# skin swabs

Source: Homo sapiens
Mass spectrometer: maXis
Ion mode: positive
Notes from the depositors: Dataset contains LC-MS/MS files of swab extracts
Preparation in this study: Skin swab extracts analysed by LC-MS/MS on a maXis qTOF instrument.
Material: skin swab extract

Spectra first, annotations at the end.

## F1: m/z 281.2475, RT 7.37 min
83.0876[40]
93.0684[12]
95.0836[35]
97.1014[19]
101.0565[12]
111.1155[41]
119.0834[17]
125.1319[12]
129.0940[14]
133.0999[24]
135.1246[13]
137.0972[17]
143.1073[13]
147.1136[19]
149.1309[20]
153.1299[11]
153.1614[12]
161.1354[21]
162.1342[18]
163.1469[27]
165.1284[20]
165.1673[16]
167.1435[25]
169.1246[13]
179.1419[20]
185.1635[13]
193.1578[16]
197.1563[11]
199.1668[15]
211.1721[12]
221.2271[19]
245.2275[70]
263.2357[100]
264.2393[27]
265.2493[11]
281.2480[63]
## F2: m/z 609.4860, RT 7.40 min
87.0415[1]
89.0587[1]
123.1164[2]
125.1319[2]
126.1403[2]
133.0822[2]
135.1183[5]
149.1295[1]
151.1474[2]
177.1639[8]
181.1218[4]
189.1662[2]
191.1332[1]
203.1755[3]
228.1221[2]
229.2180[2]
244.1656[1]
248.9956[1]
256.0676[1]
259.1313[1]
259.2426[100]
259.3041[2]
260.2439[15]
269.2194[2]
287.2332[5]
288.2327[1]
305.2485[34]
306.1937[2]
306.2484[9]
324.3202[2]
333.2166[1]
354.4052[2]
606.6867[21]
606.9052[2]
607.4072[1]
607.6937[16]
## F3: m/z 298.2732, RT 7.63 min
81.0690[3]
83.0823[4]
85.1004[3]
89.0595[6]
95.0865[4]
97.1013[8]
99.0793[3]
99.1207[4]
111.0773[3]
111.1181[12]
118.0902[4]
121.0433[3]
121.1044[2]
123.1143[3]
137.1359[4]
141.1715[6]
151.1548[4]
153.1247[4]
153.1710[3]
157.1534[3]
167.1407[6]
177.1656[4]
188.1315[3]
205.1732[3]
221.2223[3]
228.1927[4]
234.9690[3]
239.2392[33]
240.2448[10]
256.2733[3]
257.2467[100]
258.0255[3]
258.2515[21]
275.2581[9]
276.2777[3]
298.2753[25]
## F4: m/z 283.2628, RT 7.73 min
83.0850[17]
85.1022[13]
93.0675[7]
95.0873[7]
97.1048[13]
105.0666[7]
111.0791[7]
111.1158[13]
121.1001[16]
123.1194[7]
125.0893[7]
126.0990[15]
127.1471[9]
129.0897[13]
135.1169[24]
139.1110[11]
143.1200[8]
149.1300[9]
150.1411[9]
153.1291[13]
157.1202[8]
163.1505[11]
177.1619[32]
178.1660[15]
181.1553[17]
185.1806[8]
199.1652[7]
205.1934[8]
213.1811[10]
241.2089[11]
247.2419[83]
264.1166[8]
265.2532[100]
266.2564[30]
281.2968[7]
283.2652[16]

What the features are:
F1 (281.2475): The ion is C18H33O2+. Likely class: Fatty Acyls.
Peaks: 281.2480 C18H33O2+ precursor; 263.2357 C18H31O+; 245.2275 C18H29+; 221.2271 C16H29+; 199.1668 C12H23O2+; 193.1578 C13H21O+; 179.1419 C12H19O+; 167.1435 C11H19O+; 165.1284 C11H17O+; 163.1469 C12H19+; 149.1309 C11H17+; 143.1073 C8H15O2+; 137.0972 C9H13O+; 133.0999 C10H13+; 125.1319 C9H17+; 111.1155 C8H15+; 97.1014 C7H13+; 95.0836 C7H11+; 93.0684 C7H9+
F2 (609.4860): The ion is C40H65O4+.
Peaks: 305.2485 C20H33O2+; 287.2332 C20H31O+; 259.2426 C19H31+; 177.1639 C13H21+; 135.1183 C10H15+
F3 (298.2732): The ion is C18H36NO2+.
Peaks: 298.2753 C18H36NO2+ precursor; 257.2467 C16H33O2+; 239.2392 C16H31O+; 111.1181 C8H15+; 97.1013 C7H13+
F4 (283.2628): The ion is C18H35O2+. Likely class: Fatty Acyls. Estimated probability 0.99.
Peaks: 283.2652 C18H35O2+ precursor; 265.2532 C18H33O+; 247.2419 C18H31+; 205.1934 C15H25+; 157.1202 C9H17O2+; 153.1291 C10H17O+; 139.1110 C9H15O+; 135.1169 C10H15+; 129.0897 C7H13O2+; 127.1471 C9H19+; 121.1001 C9H13+; 111.1158 C8H15+; 111.0791 C7H11O+; 85.1022 C6H13+; 83.0850 C6H11+
